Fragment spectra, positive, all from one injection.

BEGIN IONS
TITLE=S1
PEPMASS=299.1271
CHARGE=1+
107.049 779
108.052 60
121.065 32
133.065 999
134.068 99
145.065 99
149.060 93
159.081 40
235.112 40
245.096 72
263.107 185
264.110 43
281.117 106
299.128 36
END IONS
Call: C18H18O4, seen as [M+H]+. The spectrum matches Enterolactone, c1(CC2COC(=O)C2Cc2cccc(O)c2)cccc(O)c1 (MSI level 2). Compound class: Lignans, neolignans and related compounds / Furanoid lignans. RT 221 s.
Assigned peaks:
- 107.049 C7H7O+ from *Cc1cccc(O)c1
- 121.065 C8H9O+ loss of C10H10O3
- 133.065 C9H9O+ loss of C9H10O3
- 145.065 C10H9O+ loss of C8H10O3
- 149.060 C9H9O2+ loss of C9H10O2
- 159.081 C11H11O+ loss of C7H8O3
- 235.112 C17H15O+ loss of CH2O2 + H2O
- 245.096 C18H13O+ loss of 3 H2O
- 263.107 C18H15O2+ loss of 2 H2O
- 281.117 C18H17O3+ loss of H2O
- 299.128 C18H19O4+ precursor

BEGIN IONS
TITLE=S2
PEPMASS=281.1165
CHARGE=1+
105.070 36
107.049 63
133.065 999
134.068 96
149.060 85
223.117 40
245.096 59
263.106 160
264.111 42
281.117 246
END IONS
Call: Ion formula C18H17O3+; adduct and structure open. RT 221 s.
Assigned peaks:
- 107.049 C7H7O+ loss of C11H10O2
- 133.065 C9H9O+ loss of C9H8O2
- 149.060 C9H9O2+ loss of C9H8O
- 245.096 C18H13O+ loss of 2 H2O
- 263.106 C18H15O2+ loss of H2O
- 281.117 C18H17O3+ precursor

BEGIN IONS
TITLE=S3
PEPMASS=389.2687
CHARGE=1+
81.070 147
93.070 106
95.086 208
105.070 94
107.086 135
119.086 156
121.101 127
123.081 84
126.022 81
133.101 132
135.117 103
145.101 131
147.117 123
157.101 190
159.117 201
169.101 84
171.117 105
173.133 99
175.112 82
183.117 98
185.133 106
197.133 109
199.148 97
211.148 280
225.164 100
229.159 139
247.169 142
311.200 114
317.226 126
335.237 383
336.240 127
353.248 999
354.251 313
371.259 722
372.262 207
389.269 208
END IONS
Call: Ion formula C24H37O4+; adduct and structure open. Class: Steroids and steroid derivatives. RT 221 s.
Assigned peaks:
- 81.070 C6H9+
- 93.070 C7H9+
- 95.086 C7H11+
- 105.070 C8H9+
- 107.086 C8H11+
- 119.086 C9H11+
- 123.081 C8H11O+
- 133.101 C10H13+
- 135.117 C10H15+
- 145.101 C11H13+
- 147.117 C11H15+
- 157.101 C12H13+
- 159.117 C12H15+
- 169.101 C13H13+
- 171.117 C13H15+
- 173.133 C13H17+
- 175.112 C12H15O+
- 183.117 C14H15+
- 185.133 C14H17+
- 197.133 C15H17+ loss of C9H20O4
- 199.148 C15H19+ loss of C9H18O4
- 211.148 C16H19+ loss of C8H18O4
- 225.164 C17H21+ loss of C7H16O4
- 229.159 C16H21O+ loss of C8H16O3
- 247.169 C16H23O2+ loss of C8H14O2
- 311.200 C21H27O2+ loss of C3H10O2
- 317.226 C24H29+ loss of H8O4
- 335.237 C24H31O+ loss of 3 H2O
- 353.248 C24H33O2+ loss of 2 H2O
- 371.259 C24H35O3+ loss of H2O
- 389.269 C24H37O4+ precursor

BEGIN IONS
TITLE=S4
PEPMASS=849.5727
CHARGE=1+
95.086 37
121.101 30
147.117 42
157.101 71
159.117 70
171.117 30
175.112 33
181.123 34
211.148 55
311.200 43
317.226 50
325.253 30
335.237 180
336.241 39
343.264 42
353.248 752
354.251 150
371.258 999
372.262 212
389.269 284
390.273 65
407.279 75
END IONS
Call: Ion formula C48H81O12+; adduct and structure open. Class: Steroids and steroid derivatives. RT 222 s.
Possible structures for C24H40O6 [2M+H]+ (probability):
- CC(CCC(=O)O)C1CCC2C3C(O)C(O)C4CC(O)CCC4(C)C3CC(O)C12C (30%)
- 1beta-Hydroxycholic acid, CC(CCC(=O)O)C1CCC2C3C(O)CC4CC(O)CC(O)C4(C)C3CC(O)C12C (7%)
- 2b-Hydroxycholate, CC(CCC(=O)O)C1CCC2C3C(O)CC4CC(O)C(O)CC4(C)C3CC(O)C12C (6%)
- CC(CCC(=O)O)C1CCC2C3C(O)CC4(O)CC(O)CCC4(C)C3CC(O)C12C (4%)
- other (53%)
Assigned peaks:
- 147.117 C11H15+
- 157.101 C12H13+
- 159.117 C12H15+
- 211.148 C16H19+
- 311.200 C21H27O2+
- 317.226 C24H29+
- 335.237 C24H31O+
- 343.264 C23H35O2+
- 353.248 C24H33O2+
- 371.258 C24H35O3+
- 389.269 C24H37O4+
- 407.279 C24H39O5+

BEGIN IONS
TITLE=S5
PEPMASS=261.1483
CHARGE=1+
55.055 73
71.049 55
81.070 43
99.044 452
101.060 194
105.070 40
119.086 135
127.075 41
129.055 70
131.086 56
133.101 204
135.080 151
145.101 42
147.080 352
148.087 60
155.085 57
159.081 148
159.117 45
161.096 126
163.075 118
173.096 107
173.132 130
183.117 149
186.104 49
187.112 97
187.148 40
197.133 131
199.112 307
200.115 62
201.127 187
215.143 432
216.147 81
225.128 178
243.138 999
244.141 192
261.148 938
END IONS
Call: Ion formula C16H21O3+; adduct and structure open. RT 222 s.
Assigned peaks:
- 55.055 C4H7+
- 71.049 C4H7O+ loss of C12H14O2
- 81.070 C6H9+ loss of C10H12O3
- 99.044 C5H7O2+ loss of C11H14O
- 101.060 C5H9O2+ loss of C11H12O
- 119.086 C9H11+ loss of C7H10O3
- 127.075 C7H11O2+ loss of C9H10O
- 129.055 C6H9O3+ loss of C10H12
- 131.086 C10H11+ loss of C6H10O3
- 133.101 C10H13+ loss of C6H8O3
- 135.080 C9H11O+ loss of C7H10O2
- 145.101 C11H13+ loss of C5H8O3
- 147.080 C10H11O+ loss of C6H10O2
- 155.085 C12H11+ loss of C4H10O3
- 159.081 C11H11O+ loss of C5H10O2
- 159.117 C12H15+ loss of C4H6O3
- 161.096 C11H13O+ loss of C5H8O2
- 163.075 C10H11O2+ loss of C6H10O
- 173.096 C12H13O+ loss of C4H8O2
- 173.132 C13H17+ loss of C3H4O3
- 183.117 C14H15+ loss of C2H6O3
- 187.112 C13H15O+ loss of C3H6O2
- 187.148 C14H19+ loss of C2H2O3
- 197.133 C15H17+ loss of CH2O2 + H2O
- 199.112 C14H15O+ loss of C2H6O2
- 201.127 C14H17O+ loss of C2H4O2
- 215.143 C15H19O+ loss of CH2O2
- 225.128 C16H17O+ loss of 2 H2O
- 243.138 C16H19O2+ loss of H2O
- 261.148 C16H21O3+ precursor

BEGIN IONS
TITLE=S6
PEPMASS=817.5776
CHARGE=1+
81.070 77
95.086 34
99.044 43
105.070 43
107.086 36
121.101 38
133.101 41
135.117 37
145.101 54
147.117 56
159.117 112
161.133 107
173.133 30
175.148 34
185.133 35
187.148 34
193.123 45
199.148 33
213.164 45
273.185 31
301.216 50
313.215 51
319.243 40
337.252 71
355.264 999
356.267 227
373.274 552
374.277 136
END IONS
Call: Tentative composition C48H81O10+. RT 223 s.
Possible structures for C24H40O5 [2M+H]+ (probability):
- cholic acid, CC(CCC(=O)O)C1CCC2C3C(O)CC4CC(O)CCC4(C)C3CC(O)C12C (30%)
- other (70%)
Assigned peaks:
- 81.070 C6H9+
- 99.044 C5H7O2+
- 105.070 C8H9+
- 133.101 C10H13+
- 145.101 C11H13+
- 147.117 C11H15+
- 159.117 C12H15+
- 161.133 C12H17+
- 193.123 C12H17O2+
- 213.164 C16H21+
- 301.216 C20H29O2+
- 313.215 C21H29O2+
- 319.243 C24H31+
- 337.252 C24H33O+
- 355.264 C24H35O2+
- 373.274 C24H37O3+

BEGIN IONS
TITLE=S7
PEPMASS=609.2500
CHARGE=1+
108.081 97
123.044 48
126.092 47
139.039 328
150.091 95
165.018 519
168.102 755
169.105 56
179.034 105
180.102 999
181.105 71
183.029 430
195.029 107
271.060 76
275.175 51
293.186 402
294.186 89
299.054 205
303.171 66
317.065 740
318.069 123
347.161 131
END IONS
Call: Not annotated. RT 223 s.

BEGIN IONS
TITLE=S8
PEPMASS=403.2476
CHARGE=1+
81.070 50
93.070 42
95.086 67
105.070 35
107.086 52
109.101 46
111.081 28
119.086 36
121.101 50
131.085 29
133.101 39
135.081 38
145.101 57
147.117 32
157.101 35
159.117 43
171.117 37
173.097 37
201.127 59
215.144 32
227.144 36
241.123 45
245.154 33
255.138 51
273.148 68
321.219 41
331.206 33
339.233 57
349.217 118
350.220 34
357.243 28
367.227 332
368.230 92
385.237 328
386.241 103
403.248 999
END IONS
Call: Ion formula C24H35O5+; adduct and structure open. RT 223 s.
Assigned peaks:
- 81.070 C6H9+
- 93.070 C7H9+
- 95.086 C7H11+
- 105.070 C8H9+
- 107.086 C8H11+
- 109.101 C8H13+
- 111.081 C7H11O+
- 119.086 C9H11+
- 131.085 C10H11+
- 133.101 C10H13+
- 135.081 C9H11O+
- 145.101 C11H13+
- 147.117 C11H15+
- 157.101 C12H13+
- 159.117 C12H15+
- 171.117 C13H15+
- 173.097 C12H13O+
- 201.127 C14H17O+
- 215.144 C15H19O+ loss of C9H16O4
- 227.144 C16H19O+ loss of C8H16O4
- 241.123 C16H17O2+ loss of C8H18O3
- 245.154 C16H21O2+ loss of C8H14O3
- 255.138 C17H19O2+ loss of C7H16O3
- 273.148 C17H21O3+ loss of C7H14O2
- 321.219 C23H29O+ loss of CH6O4
- 331.206 C24H27O+ loss of H8O4
- 339.233 C23H31O2+ loss of CH2O2 + H2O
- 349.217 C24H29O2+ loss of 3 H2O
- 357.243 C23H33O3+ loss of CH2O2
- 367.227 C24H31O3+ loss of 2 H2O
- 385.237 C24H33O4+ loss of H2O
- 403.248 C24H35O5+ precursor

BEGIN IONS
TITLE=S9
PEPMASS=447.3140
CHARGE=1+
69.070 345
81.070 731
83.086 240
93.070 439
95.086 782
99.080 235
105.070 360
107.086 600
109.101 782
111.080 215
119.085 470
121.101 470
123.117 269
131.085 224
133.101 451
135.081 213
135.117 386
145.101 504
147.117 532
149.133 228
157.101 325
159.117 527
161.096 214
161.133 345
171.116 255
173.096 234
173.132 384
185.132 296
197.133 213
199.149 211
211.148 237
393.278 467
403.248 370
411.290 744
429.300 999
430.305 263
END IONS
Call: Ion formula C27H43O5+; adduct and structure open. Class: Steroids and steroid derivatives. RT 225 s.
Assigned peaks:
- 69.070 C5H9+
- 81.070 C6H9+
- 83.086 C6H11+
- 93.070 C7H9+
- 95.086 C7H11+
- 99.080 C6H11O+
- 105.070 C8H9+
- 107.086 C8H11+
- 109.101 C8H13+
- 111.080 C7H11O+
- 119.085 C9H11+
- 123.117 C9H15+
- 131.085 C10H11+
- 133.101 C10H13+
- 135.081 C9H11O+
- 135.117 C10H15+
- 145.101 C11H13+
- 147.117 C11H15+
- 149.133 C11H17+
- 157.101 C12H13+
- 159.117 C12H15+
- 161.096 C11H13O+
- 161.133 C12H17+
- 171.116 C13H15+
- 173.096 C12H13O+
- 173.132 C13H17+
- 185.132 C14H17+
- 197.133 C15H17+
- 199.149 C15H19+
- 211.148 C16H19+
- 393.278 C27H37O2+ loss of 3 H2O
- 403.248 C24H35O5+ loss of C3H8
- 411.290 C27H39O3+ loss of 2 H2O
- 429.300 C27H41O4+ loss of H2O

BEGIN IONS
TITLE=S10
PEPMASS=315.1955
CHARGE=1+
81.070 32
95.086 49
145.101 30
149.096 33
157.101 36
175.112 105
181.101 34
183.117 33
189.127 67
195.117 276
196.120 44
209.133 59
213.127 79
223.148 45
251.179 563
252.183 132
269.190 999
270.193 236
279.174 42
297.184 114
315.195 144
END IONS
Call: Ion formula C20H27O3+; adduct and structure open. Class: Prenol lipids. RT 226 s.
Assigned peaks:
- 95.086 C7H11+
- 175.112 C12H15O+ loss of C8H12O2
- 189.127 C13H17O+ loss of C7H10O2
- 195.117 C15H15+ loss of C5H12O3
- 209.133 C16H17+ loss of C4H10O3
- 213.127 C15H17O+ loss of C5H10O2
- 223.148 C17H19+ loss of C3H8O3
- 251.179 C19H23+ loss of CH2O2 + H2O
- 269.190 C19H25O+ loss of CH2O2
- 279.174 C20H23O+ loss of 2 H2O
- 297.184 C20H25O2+ loss of H2O
- 315.195 C20H27O3+ precursor

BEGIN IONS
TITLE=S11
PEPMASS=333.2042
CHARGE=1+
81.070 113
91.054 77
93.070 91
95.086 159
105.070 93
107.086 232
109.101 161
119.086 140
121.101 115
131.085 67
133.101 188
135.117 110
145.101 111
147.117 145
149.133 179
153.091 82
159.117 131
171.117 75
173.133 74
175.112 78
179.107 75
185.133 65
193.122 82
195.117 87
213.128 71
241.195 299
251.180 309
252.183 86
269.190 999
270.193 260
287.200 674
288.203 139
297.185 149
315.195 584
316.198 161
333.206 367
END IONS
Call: Ion C20H29O4+, likely [M+H]+ of C20H28O4; structure open. RT 228 s.
Assigned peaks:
- 81.070 C6H9+
- 91.054 C7H7+
- 93.070 C7H9+
- 95.086 C7H11+
- 105.070 C8H9+
- 107.086 C8H11+
- 109.101 C8H13+
- 119.086 C9H11+
- 131.085 C10H11+
- 133.101 C10H13+
- 135.117 C10H15+ loss of C10H14O4
- 145.101 C11H13+ loss of C9H16O4
- 147.117 C11H15+ loss of C9H14O4
- 149.133 C11H17+ loss of C9H12O4
- 153.091 C9H13O2+ loss of C11H16O2
- 159.117 C12H15+ loss of C8H14O4
- 171.117 C13H15+ loss of C7H14O4
- 173.133 C13H17+ loss of C7H12O4
- 175.112 C12H15O+ loss of C8H14O3
- 179.107 C11H15O2+ loss of C9H14O2
- 185.133 C14H17+ loss of C6H12O4
- 193.122 C12H17O2+ loss of C8H12O2
- 213.128 C15H17O+ loss of C5H12O3
- 241.195 C18H25+ loss of C2H4O4
- 251.180 C19H23+ loss of CH6O4
- 269.190 C19H25O+ loss of CH2O2 + H2O
- 287.200 C19H27O2+ loss of CH2O2
- 297.185 C20H25O2+ loss of 2 H2O
- 315.195 C20H27O3+ loss of H2O
- 333.206 C20H29O4+ precursor

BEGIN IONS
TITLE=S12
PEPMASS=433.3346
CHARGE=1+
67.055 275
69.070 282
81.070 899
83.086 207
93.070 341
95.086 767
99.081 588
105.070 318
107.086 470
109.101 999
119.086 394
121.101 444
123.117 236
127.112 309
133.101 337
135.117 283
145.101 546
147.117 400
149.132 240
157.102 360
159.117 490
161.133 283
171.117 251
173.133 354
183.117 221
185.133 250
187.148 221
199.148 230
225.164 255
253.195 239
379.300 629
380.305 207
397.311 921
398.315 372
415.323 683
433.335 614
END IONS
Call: Ion formula C27H45O4+; adduct and structure open. Class: Steroids and steroid derivatives. RT 229 s.
Assigned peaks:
- 67.055 C5H7+
- 69.070 C5H9+
- 81.070 C6H9+
- 83.086 C6H11+
- 93.070 C7H9+
- 95.086 C7H11+
- 99.081 C6H11O+
- 105.070 C8H9+
- 107.086 C8H11+
- 109.101 C8H13+
- 119.086 C9H11+
- 123.117 C9H15+
- 127.112 C8H15O+
- 133.101 C10H13+
- 135.117 C10H15+
- 145.101 C11H13+
- 147.117 C11H15+
- 149.132 C11H17+
- 157.102 C12H13+
- 159.117 C12H15+
- 161.133 C12H17+
- 171.117 C13H15+
- 173.133 C13H17+
- 183.117 C14H15+
- 185.133 C14H17+
- 187.148 C14H19+
- 199.148 C15H19+
- 225.164 C17H21+
- 379.300 C27H39O+ loss of 3 H2O
- 397.311 C27H41O2+ loss of 2 H2O
- 415.323 C27H43O3+ loss of H2O
- 433.335 C27H45O4+ precursor

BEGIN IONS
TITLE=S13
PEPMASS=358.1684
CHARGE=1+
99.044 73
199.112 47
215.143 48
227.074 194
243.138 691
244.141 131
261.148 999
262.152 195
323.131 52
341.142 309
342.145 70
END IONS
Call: Ion C17H28NO5S+, likely [M+NH4]+ of C17H24O5S; structure open. RT 229 s.
Assigned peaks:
- 99.044 C5H7O2+
- 199.112 C14H15O+ loss of C3H13NO4S
- 215.143 C15H19O+ loss of C2H9NO4S
- 227.074 C11H15O3S+ loss of C6H13NO2
- 243.138 C16H19O2+ loss of CH9NO3S
- 261.148 C16H21O3+ loss of CH7NO2S
- 323.131 C17H23O4S+ loss of H2O + NH3
- 341.142 C17H25O5S+ loss of NH3

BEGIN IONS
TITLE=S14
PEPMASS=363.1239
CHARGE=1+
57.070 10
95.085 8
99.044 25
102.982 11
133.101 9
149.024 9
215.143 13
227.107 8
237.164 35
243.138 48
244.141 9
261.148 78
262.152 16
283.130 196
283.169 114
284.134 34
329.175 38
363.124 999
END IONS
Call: Ion C17H24NaO5S+, likely [M+Na]+ of C17H24O5S; structure open. This ion alone may not settle the call. RT 229 s.
Assigned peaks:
- 57.070 C4H9+
- 95.085 C7H11+
- 99.044 C5H7O2+
- 102.982 CH4NaO2S+
- 133.101 C10H13+
- 149.024 C8H5O3+
- 215.143 C15H19O+ loss of C2H5NaO4S
- 261.148 C16H21O3+ loss of CH3NaO2S
- 283.130 C16H20NaO3+ loss of CH4O2S
- 283.169 C17H24NaO2+ loss of SO3
- 363.124 C17H24NaO5S+ precursor

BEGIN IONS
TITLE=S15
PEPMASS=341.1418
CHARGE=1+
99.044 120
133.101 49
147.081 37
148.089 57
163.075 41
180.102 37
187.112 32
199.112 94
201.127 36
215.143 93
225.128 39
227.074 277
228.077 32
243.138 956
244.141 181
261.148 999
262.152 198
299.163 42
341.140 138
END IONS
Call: Ion formula C17H25O5S+; adduct and structure open. This ion alone may not settle the call. RT 230 s.
Assigned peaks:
- 99.044 C5H7O2+
- 133.101 C10H13+
- 163.075 C10H11O2+ loss of C7H14O3S
- 199.112 C14H15O+ loss of C3H10O4S
- 215.143 C15H19O+ loss of C2H6O4S
- 227.074 C11H15O3S+ loss of C6H10O2
- 243.138 C16H19O2+ loss of CH6O3S
- 261.148 C16H21O3+ loss of CH4O2S
- 341.140 C17H25O5S+ precursor

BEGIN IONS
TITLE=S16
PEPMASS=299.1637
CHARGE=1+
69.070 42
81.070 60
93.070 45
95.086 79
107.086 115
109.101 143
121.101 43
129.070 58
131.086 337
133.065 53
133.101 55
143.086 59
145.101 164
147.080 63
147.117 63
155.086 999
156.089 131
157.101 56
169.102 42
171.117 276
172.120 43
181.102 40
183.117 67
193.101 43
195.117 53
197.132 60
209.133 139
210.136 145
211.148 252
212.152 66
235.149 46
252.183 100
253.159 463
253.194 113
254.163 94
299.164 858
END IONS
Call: Ion formula C19H23O3+; adduct and structure open. RT 230 s.
Possible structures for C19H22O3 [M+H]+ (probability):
- CC(=O)c1ccc2c(c1)C1C(=O)OCC3(C)CCCC2(C)C13 (7%)
- CC(C)c1ccc2c(c1)C(=O)CC1C3(C)CCCC21OC3=O (4%)
- other (89%)
Assigned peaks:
- 69.070 C5H9+
- 81.070 C6H9+
- 93.070 C7H9+
- 95.086 C7H11+
- 107.086 C8H11+ loss of C11H12O3
- 109.101 C8H13+ loss of C11H10O3
- 129.070 C10H9+ loss of C9H14O3
- 131.086 C10H11+ loss of C9H12O3
- 133.065 C9H9O+ loss of C10H14O2
- 133.101 C10H13+ loss of C9H10O3
- 143.086 C11H11+ loss of C8H12O3
- 145.101 C11H13+ loss of C8H10O3
- 147.080 C10H11O+ loss of C9H12O2
- 147.117 C11H15+ loss of C8H8O3
- 155.086 C12H11+ loss of C7H12O3
- 157.101 C12H13+ loss of C7H10O3
- 169.102 C13H13+ loss of C6H10O3
- 171.117 C13H15+ loss of C6H8O3
- 181.102 C14H13+ loss of C5H10O3
- 183.117 C14H15+ loss of C5H8O3
- 193.101 C15H13+ loss of C4H10O3
- 195.117 C15H15+ loss of C4H8O3
- 197.132 C15H17+ loss of C4H6O3
- 209.133 C16H17+ loss of C3H6O3
- 211.148 C16H19+ loss of C3H4O3
- 235.149 C18H19+ loss of CH2O2 + H2O
- 253.159 C18H21O+ loss of CH2O2
- 299.164 C19H23O3+ precursor

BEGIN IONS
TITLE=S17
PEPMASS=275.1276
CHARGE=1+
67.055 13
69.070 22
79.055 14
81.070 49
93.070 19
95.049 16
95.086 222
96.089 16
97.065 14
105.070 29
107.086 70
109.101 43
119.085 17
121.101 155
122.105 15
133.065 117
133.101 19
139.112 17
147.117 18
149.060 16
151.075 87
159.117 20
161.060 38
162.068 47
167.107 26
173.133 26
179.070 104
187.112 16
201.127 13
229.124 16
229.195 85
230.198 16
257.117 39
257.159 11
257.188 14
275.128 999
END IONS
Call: Ion formula C16H19O4+; adduct and structure open. RT 231 s.
Assigned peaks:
- 67.055 C5H7+
- 69.070 C5H9+
- 79.055 C6H7+ loss of C10H12O4
- 81.070 C6H9+ loss of C10H10O4
- 93.070 C7H9+ loss of C9H10O4
- 95.049 C6H7O+ loss of C10H12O3
- 95.086 C7H11+ loss of C9H8O4
- 97.065 C6H9O+ loss of C10H10O3
- 105.070 C8H9+ loss of C8H10O4
- 107.086 C8H11+ loss of C8H8O4
- 109.101 C8H13+ loss of C8H6O4
- 119.085 C9H11+ loss of C7H8O4
- 133.065 C9H9O+ loss of C7H10O3
- 133.101 C10H13+ loss of C6H6O4
- 139.112 C9H15O+ loss of C7H4O3
- 147.117 C11H15+ loss of C5H4O4
- 149.060 C9H9O2+ loss of C7H10O2
- 151.075 C9H11O2+ loss of C7H8O2
- 159.117 C12H15+ loss of C4H4O4
- 161.060 C10H9O2+ loss of C6H10O2
- 162.068 C10H10O2+•
- 167.107 C10H15O2+ loss of C6H4O2
- 173.133 C13H17+ loss of C3H2O4
- 179.070 C10H11O3+ loss of C6H8O
- 187.112 C13H15O+ loss of C3H4O3
- 201.127 C14H17O+ loss of C2H2O3
- 229.124 C15H17O2+ loss of CH2O2
- 257.117 C16H17O3+ loss of H2O
- 275.128 C16H19O4+ precursor

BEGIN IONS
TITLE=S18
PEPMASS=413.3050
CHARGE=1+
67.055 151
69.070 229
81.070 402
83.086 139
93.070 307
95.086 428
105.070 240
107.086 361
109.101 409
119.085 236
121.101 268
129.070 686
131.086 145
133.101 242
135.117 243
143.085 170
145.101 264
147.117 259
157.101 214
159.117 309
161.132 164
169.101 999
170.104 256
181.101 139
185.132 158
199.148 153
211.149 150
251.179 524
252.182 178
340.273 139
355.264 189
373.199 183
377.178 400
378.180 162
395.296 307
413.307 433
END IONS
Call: Ion formula C27H41O3+; adduct and structure open. May be an in-source fragment. RT 232 s.
Assigned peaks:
- 67.055 C5H7+
- 69.070 C5H9+
- 81.070 C6H9+
- 83.086 C6H11+
- 93.070 C7H9+
- 95.086 C7H11+
- 105.070 C8H9+
- 107.086 C8H11+
- 109.101 C8H13+
- 119.085 C9H11+
- 129.070 C10H9+
- 131.086 C10H11+
- 133.101 C10H13+
- 135.117 C10H15+
- 143.085 C11H11+
- 145.101 C11H13+
- 147.117 C11H15+
- 157.101 C12H13+
- 159.117 C12H15+
- 161.132 C12H17+
- 169.101 C13H13+
- 181.101 C14H13+
- 185.132 C14H17+
- 199.148 C15H19+
- 211.149 C16H19+
- 251.179 C19H23+ loss of C8H18O3
- 355.264 C24H35O2+ loss of C3H6O
- 395.296 C27H39O2+ loss of H2O
- 413.307 C27H41O3+ precursor

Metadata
Sample origin: Rattus norvegicus
Instrument: Q Exactive
Run details: material: feces
Study: ONR RatStudy
Keywords: Sleep Deprivation
